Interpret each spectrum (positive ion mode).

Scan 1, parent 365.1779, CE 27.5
57.0343(17) (C3H5O+)
57.0707(16) (C4H9+)
70.0406(86)
79.0547(16) (C6H7+)
93.0703(16) (C7H9+)
95.0494(17) (C6H7O+)
95.0858(21) (C7H11+)
109.1016(16) (C8H13+)
113.0598(21) (C6H9O2+)
119.0856(27) (C9H11+)
133.1007(19) (C10H13+)
143.0854(16) (C11H11+)
145.1009(17) (C11H13+)
147.1169(98) (C11H15+)
157.1004(17) (C12H13+)
159.1162(17) (C12H15+)
161.1325(16) (C12H17+)
169.1009(81) (C13H13+)
183.1169(31) (C14H15+)
185.1324(74) (C14H17+)
203.0882(17) (C13H15S+)
211.1476(169) (C16H19+)
233.0993(32) (C14H17OS+)
235.0777(17)
245.1367(26) (C16H21S+)
263.1457(33) (C16H23OS+)
267.1718(17)
273.1306(253) (C17H21OS+)
291.1404(139) (C17H23O2S+)
291.1939(24)
301.1619(30) (C19H25OS+)
311.1463(28) (C20H23OS+)
324.1458(63)
329.1571(24) (C20H25O2S+)
347.1686(83) (C20H27O3S+)
365.1781(1000) (C20H29O4S+ precursor)
Identity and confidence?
Best ion formula, uncertain: C20H29O4S+. Estimated probability 0.75.

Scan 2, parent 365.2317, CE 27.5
55.0550(71) (C4H7+)
57.0344(313) (C3H5O+)
67.0549(311) (C5H7+)
69.0706(58) (C5H9+)
71.0497(43) (C4H7O+)
79.0547(139) (C6H7+)
81.0704(157) (C6H9+)
83.0862(51) (C6H11+)
85.0654(345) (C5H9O+)
91.0546(130) (C7H7+)
93.0702(156) (C7H9+)
95.0496(631) (C6H7O+)
95.0858(114) (C7H11+)
105.0702(164) (C8H9+)
107.0494(59) (C7H7O+)
107.0857(201) (C8H11+)
109.0649(430) (C7H9O+)
113.0598(1000) (C6H9O2+)
117.0701(108) (C9H9+)
119.0856(160) (C9H11+)
121.1011(50) (C9H13+)
123.0809(44) (C8H11O+)
131.0857(135) (C10H11+)
133.1012(62) (C10H13+)
135.0806(247) (C9H11O+)
135.1166(47) (C10H15+)
145.1008(110) (C11H13+)
149.0955(41) (C10H13O+)
273.1844(182) (C18H25O2+)
291.1956(469) (C18H27O3+)
365.2319(652) (C21H33O5+ precursor)
Best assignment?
Ion formula C21H33O5+; adduct and structure open. Estimated probability 0.99.

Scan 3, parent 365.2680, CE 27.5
57.0706(40) (C4H9+)
67.0550(21) (C5H7+)
69.0704(20) (C5H9+)
81.0703(29) (C6H9+)
85.0658(21) (C5H9O+)
93.0702(35) (C7H9+)
95.0857(34) (C7H11+)
98.9758(78)
107.0857(74) (C8H11+)
111.0443(33) (C6H7O2+)
116.9856(27)
121.1011(21) (C9H13+)
134.9959(31)
135.0797(31) (C9H11O+)
135.1165(23) (C10H15+)
137.0601(21) (C8H9O2+)
176.0776(19)
300.9379(34)
305.2461(27)
323.9926(24)
347.2580(460) (C22H35O3+)
365.2685(1000) (C22H37O4+ precursor)
What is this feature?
Ion C22H37O4+, likely [M+H]+ of C22H36O4; structure open. Estimated probability 0.91.

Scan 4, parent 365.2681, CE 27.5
55.0549(88) (C4H7+)
57.0707(1000) (C4H9+)
67.0549(135) (C5H7+)
69.0705(324) (C5H9+)
79.0547(91) (C6H7+)
81.0705(201) (C6H9+)
83.0862(128) (C6H11+)
85.0653(592) (C5H9O+)
93.0701(168) (C7H9+)
95.0859(251) (C7H11+)
97.0651(151) (C6H9O+)
107.0858(223) (C8H11+)
109.0650(205) (C7H9O+)
109.1014(106) (C8H13+)
121.1011(115) (C9H13+)
123.0805(42) (C8H11O+)
135.0805(212) (C9H11O+)
135.1166(256) (C10H15+)
153.1274(64) (C10H17O+)
165.1274(90) (C11H17O+)
177.1272(174) (C12H17O+)
217.1431(118) (C11H21O4+)
263.1999(428) (C17H27O2+)
347.2573(778) (C22H35O3+)
365.2684(671) (C22H37O4+ precursor)
Best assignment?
Ion formula C22H37O4+; adduct and structure open. Estimated probability 0.99.

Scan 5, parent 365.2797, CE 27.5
55.0551(55) (C4H7+)
59.0611(43) (C2H7N2+)
67.0550(106) (C5H7+)
69.0706(90) (C5H9+)
70.0659(71) (C4H8N+)
72.0814(52) (C4H10N+)
81.0706(149) (C6H9+)
85.0766(1000) (C4H9N2+)
86.0843(41)
93.0703(80) (C7H9+)
95.0860(139) (C7H11+)
107.0858(77) (C8H11+)
109.1016(51) (C8H13+)
121.1013(56) (C9H13+)
294.2427(79) (C18H32NO2+)
322.2736(62) (C20H36NO2+)
323.2693(128) (C19H35N2O2+)
347.2688(148) (C21H35N2O2+)
348.2892(58)
365.2794(945) (C21H37N2O3+ precursor)
What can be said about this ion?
Ion formula C21H37N2O3+; adduct and structure open. Estimated probability 0.97.

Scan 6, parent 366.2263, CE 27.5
145.1012(74) (C11H13+)
169.1003(45) (C13H13+)
173.0962(89) (C12H13O+)
179.0696(45) (C10H11O3+)
191.1060(167) (C12H15O2+)
201.1274(47) (C14H17O+)
215.1426(285) (C15H19O+)
219.1018(42) (C13H15O3+)
243.1735(205) (C17H23O+)
261.1487(180) (C16H21O3+)
271.1678(46)
285.1841(246) (C19H25O2+)
303.1949(1000) (C19H27O3+)
331.1889(206)
349.2001(824) (C20H29O5+)
366.2310(41) (C20H32NO5+ precursor)
What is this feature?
Ion C20H32NO5+, likely [M+NH4]+ of C20H28O5; structure open. Estimated probability 0.97.

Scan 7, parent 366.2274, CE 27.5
81.0706(106) (C6H9+)
93.0703(55) (C7H9+)
95.0858(76) (C7H11+)
97.0652(62) (C6H9O+)
107.0859(77) (C8H11+)
109.1015(89) (C8H13+)
111.0806(56) (C7H11O+)
121.0648(50) (C8H9O+)
121.1014(118) (C9H13+)
133.1009(47) (C10H13+)
139.1118(59) (C9H15O+)
145.1011(49) (C11H13+)
147.0801(84) (C10H11O+)
149.0966(83) (C10H13O+)
161.0958(160) (C11H13O+)
163.1116(133) (C11H15O+)
169.1010(62) (C13H13+)
171.1166(54) (C13H15+)
173.0960(66) (C12H13O+)
183.1169(45) (C14H15+)
185.1325(88) (C14H17+)
187.1117(56) (C13H15O+)
197.1322(109) (C15H17+)
213.1277(69)
227.1428(46)
241.1587(56) (C17H21O+)
243.1746(50) (C17H23O+)
257.1905(90) (C18H25O+)
267.1746(109) (C19H23O+)
269.1902(148) (C19H25O+)
285.1851(114) (C19H25O2+)
287.2003(529) (C19H27O2+)
303.1965(82) (C19H27O3+)
305.2110(657) (C19H29O3+)
331.1899(77) (C20H27O4+)
349.2007(1000) (C20H29O5+)
Annotation?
Ion C20H32NO5+, likely [M+NH4]+ of C20H28O5; structure open. Estimated probability 0.95.

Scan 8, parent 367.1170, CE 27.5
55.0551(71) (C4H7+)
67.0549(131) (C5H7+)
69.0706(62) (C5H9+)
79.0549(66) (C6H7+)
81.0705(208) (C6H9+)
83.0499(58) (C5H7O+)
91.0545(66) (C7H7+)
93.0704(132) (C7H9+)
95.0494(162) (C6H7O+)
95.0859(220) (C7H11+)
105.0702(179) (C8H9+)
107.0858(171) (C8H11+)
109.1015(105)
111.0445(72) (C6H7O2+)
111.0808(114) (C7H11O+)
119.0857(64) (C9H11+)
133.1008(65) (C10H13+)
147.0438(65) (C9H7O2+)
159.1165(60)
177.1274(63)
218.0720(120) (C16H10O+•)
219.0799(61) (C16H11O+)
246.0672(67)
261.0906(385) (C18H13O2+)
264.0770(123)
275.1996(136)
277.0859(73) (C18H13O3+)
278.0932(122) (C18H14O3+•)
289.0854(366) (C19H13O3+)
292.0731(155) (C18H12O4+•)
293.2112(176)
307.0960(250) (C19H15O4+)
317.0802(65) (C20H13O4+)
335.0909(1000) (C20H15O5+)
349.2374(170)
367.1168(774) (C21H19O6+ precursor)
Annotation?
Best ion formula, uncertain: C21H19O6+. Estimated probability 0.87.

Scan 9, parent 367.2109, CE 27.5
81.0703(48) (C6H9+)
93.0704(56) (C7H9+)
95.0858(51) (C7H11+)
105.0703(45) (C8H9+)
119.0857(49) (C9H11+)
121.1012(56) (C9H13+)
133.1010(69) (C10H13+)
137.0598(70) (C8H9O2+)
145.1007(40) (C11H13+)
149.0961(45) (C10H13O+)
159.1164(53) (C12H15+)
171.1166(52) (C13H15+)
183.1170(45) (C14H15+)
187.1117(45) (C13H15O+)
213.1272(67)
225.1275(78)
225.1631(58) (C17H21+)
227.1425(66)
241.1586(91) (C17H21O+)
243.1737(114) (C17H23O+)
255.1737(86) (C18H23O+)
257.1890(51)
267.1737(148) (C19H23O+)
273.1844(59) (C18H25O2+)
285.1840(197) (C19H25O2+)
303.1952(330) (C19H27O3+)
321.2056(232) (C19H29O4+)
331.1901(47) (C20H27O4+)
349.2001(1000) (C20H29O5+)
367.2111(248) (C20H31O6+ precursor)
Annotation?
Ion formula C20H31O6+; adduct and structure open. Estimated probability 1.00.

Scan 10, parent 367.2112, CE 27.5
71.0498(65) (C4H7O+)
81.0705(41) (C6H9+)
93.0704(132) (C7H9+)
95.0861(71) (C7H11+)
99.0444(157) (C5H7O2+)
107.0858(104) (C8H11+)
109.0649(78) (C7H9O+)
119.0858(108) (C9H11+)
123.0805(41) (C8H11O+)
135.0804(195) (C9H11O+)
137.0600(103) (C8H9O2+)
143.0855(40) (C11H11+)
145.1013(72) (C11H13+)
147.0803(69) (C10H11O+)
157.1012(70) (C12H13+)
159.1170(71) (C12H15+)
161.0961(78) (C11H13O+)
165.0907(115) (C10H13O2+)
171.1165(91) (C13H15+)
177.1273(223) (C12H17O+)
183.1168(61) (C14H15+)
243.1743(80) (C17H23O+)
247.1688(40) (C16H23O2+)
267.1736(67) (C19H23O+)
285.1847(126) (C19H25O2+)
289.1805(69) (C18H25O3+)
303.1954(369) (C19H27O3+)
349.2006(1000) (C20H29O5+)
367.2101(388) (C20H31O6+ precursor)
Best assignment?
Ion formula C20H31O6+; adduct and structure open. Estimated probability 0.99.

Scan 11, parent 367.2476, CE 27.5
55.0185(40) (C3H3O+)
55.0551(182) (C4H7+)
57.0341(100) (C3H5O+)
67.0550(192) (C5H7+)
69.0706(221) (C5H9+)
71.0863(358) (C5H11+)
72.0816(137)
79.0550(139) (C6H7+)
81.0705(217) (C6H9+)
83.0496(60) (C5H7O+)
83.0862(124) (C6H11+)
93.0703(157) (C7H9+)
95.0496(69) (C6H7O+)
95.0859(145) (C7H11+)
97.1016(210) (C7H13+)
99.0807(168) (C6H11O+)
105.0701(65) (C8H9+)
107.0858(142) (C8H11+)
109.1015(75) (C8H13+)
119.0858(39) (C9H11+)
121.1014(74) (C9H13+)
125.0960(124) (C8H13O+)
135.1170(68) (C10H15+)
275.2008(156) (C18H27O2+)
293.2108(878) (C18H29O3+)
349.3222(128)
367.2475(1000) (C21H35O5+ precursor)
What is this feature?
Ion formula C21H35O5+; adduct and structure open. Estimated probability 0.96.

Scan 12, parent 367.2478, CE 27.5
55.0551(268) (C4H7+)
57.0344(116) (C3H5O+)
67.0551(286) (C5H7+)
69.0342(66) (C4H5O+)
69.0705(126) (C5H9+)
70.0658(65)
71.0863(511) (C5H11+)
72.0815(449)
79.0550(203) (C6H7+)
81.0343(51) (C5H5O+)
81.0705(320) (C6H9+)
83.0496(70) (C5H7O+)
83.0861(132) (C6H11+)
91.0547(93) (C7H7+)
93.0704(198) (C7H9+)
95.0496(48) (C6H7O+)
95.0860(154) (C7H11+)
97.1016(369) (C7H13+)
99.0808(222) (C6H11O+)
105.0705(75) (C8H9+)
107.0860(187) (C8H11+)
109.1015(152) (C8H13+)
117.0701(68) (C9H9+)
119.0859(49) (C9H11+)
121.1012(73) (C9H13+)
125.0962(268) (C8H13O+)
133.1012(72) (C10H13+)
139.1116(56) (C9H15O+)
145.1007(49) (C11H13+)
151.1116(45) (C10H15O+)
189.1117(90) (C9H17O4+)
275.2002(136) (C18H27O2+)
293.2109(956) (C18H29O3+)
332.2950(90)
349.3212(490)
367.2478(1000) (C21H35O5+ precursor)
Annotation?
Ion formula C21H35O5+; adduct and structure open. Estimated probability 0.96.

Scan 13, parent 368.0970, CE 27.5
69.0342(135) (C4H5O+)
81.0340(71) (C5H5O+)
85.0289(48) (C4H5O2+)
97.0287(55) (C5H5O2+)
99.0444(44) (C5H7O2+)
127.0388(60) (C6H7O3+)
162.0546(1000) (C9H8NO2+)
164.0338(124) (C8H6NO3+)
188.0338(725) (C10H6NO3+)
206.0446(166) (C10H8NO4+)
224.0541(58)
350.0861(89) (C16H16NO8+)
Annotation?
Ion formula C16H18NO9+; adduct and structure open. Estimated probability 0.99.

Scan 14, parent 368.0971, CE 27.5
69.0342(115) (C4H5O+)
81.0340(64) (C5H5O+)
85.0289(59) (C4H5O2+)
97.0288(48) (C5H5O2+)
127.0388(52) (C6H7O3+)
162.0546(1000) (C9H8NO2+)
164.0338(125) (C8H6NO3+)
188.0339(691) (C10H6NO3+)
206.0444(163) (C10H8NO4+)
224.0555(57) (C10H10NO5+)
350.0864(91) (C16H16NO8+)
Which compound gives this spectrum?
Ion formula C16H18NO9+; adduct and structure open. Estimated probability 0.99.

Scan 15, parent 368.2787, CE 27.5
60.0451(508) (C2H6NO+)
67.0549(102) (C5H7+)
81.0704(139) (C6H9+)
88.0396(189) (C3H6NO2+)
95.0859(126) (C7H11+)
106.0500(1000) (C3H8NO3+)
109.1011(68) (C8H13+)
368.2782(160) (C21H38NO4+ precursor)
What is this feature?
Ion formula C21H38NO4+; adduct and structure open. Class: Carboxylic acids and derivatives. Estimated probability 1.00.

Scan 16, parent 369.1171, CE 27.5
57.0343(70) (C3H5O+)
71.0134(67) (C3H3O2+)
73.0290(100) (C3H5O2+)
85.0289(181) (C4H5O2+)
91.0546(1000) (C7H7+)
97.0288(58) (C5H5O2+)
113.0234(121) (C5H5O3+)
141.0181(108) (C6H5O4+)
175.0387(65) (C10H7O3+)
193.0857(182) (C11H13O3+)
207.0646(110) (C11H11O4+)
369.1175(140) (C17H21O9+ precursor)
Which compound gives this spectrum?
Ion formula C17H21O9+; adduct and structure open. Class: Organooxygen compounds. Estimated probability 0.96.

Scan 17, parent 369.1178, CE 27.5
119.0494(89) (C8H7O+)
147.0440(136) (C9H7O2+)
175.0389(553) (C10H7O3+)
207.0651(1000) (C11H11O4+)
369.1179(88) (C17H21O9+ precursor)
What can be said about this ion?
Ion formula C17H21O9+; adduct and structure open. Class: Cinnamic acids and derivatives. Estimated probability 1.00.

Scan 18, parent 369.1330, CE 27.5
55.0187(87) (C3H3O+)
91.0548(137) (C7H7+)
93.0704(202) (C7H9+)
95.0495(45) (C6H7O+)
103.0545(205) (C8H7+)
115.0546(38) (C9H7+)
119.0494(73) (C8H7O+)
121.0650(289) (C8H9O+)
131.0492(449) (C9H7O+)
132.0570(539) (C9H8O+•)
147.0440(182) (C9H7O2+)
149.0596(241) (C9H9O2+)
160.0518(187) (C10H8O2+•)
161.0596(62) (C10H9O2+)
175.0393(116) (C10H7O3+)
176.0466(43)
177.0544(703) (C10H9O3+)
179.0701(744) (C10H11O3+)
191.0703(115) (C11H11O3+)
192.0778(244) (C11H12O3+•)
207.0650(778) (C11H11O4+)
291.1011(54) (C19H15O3+)
309.1115(68) (C19H17O4+)
337.1065(782) (C20H17O5+)
369.1328(1000) (C21H21O6+ precursor)
Identity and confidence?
Ion formula C21H21O6+; adduct and structure open. Estimated probability 0.98.

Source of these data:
Source given for the study: Oryza sativa
Acquired on: Q Exactive
Project: Reference metabolome of Oryza sativa, several tissues, redundant spectra removed
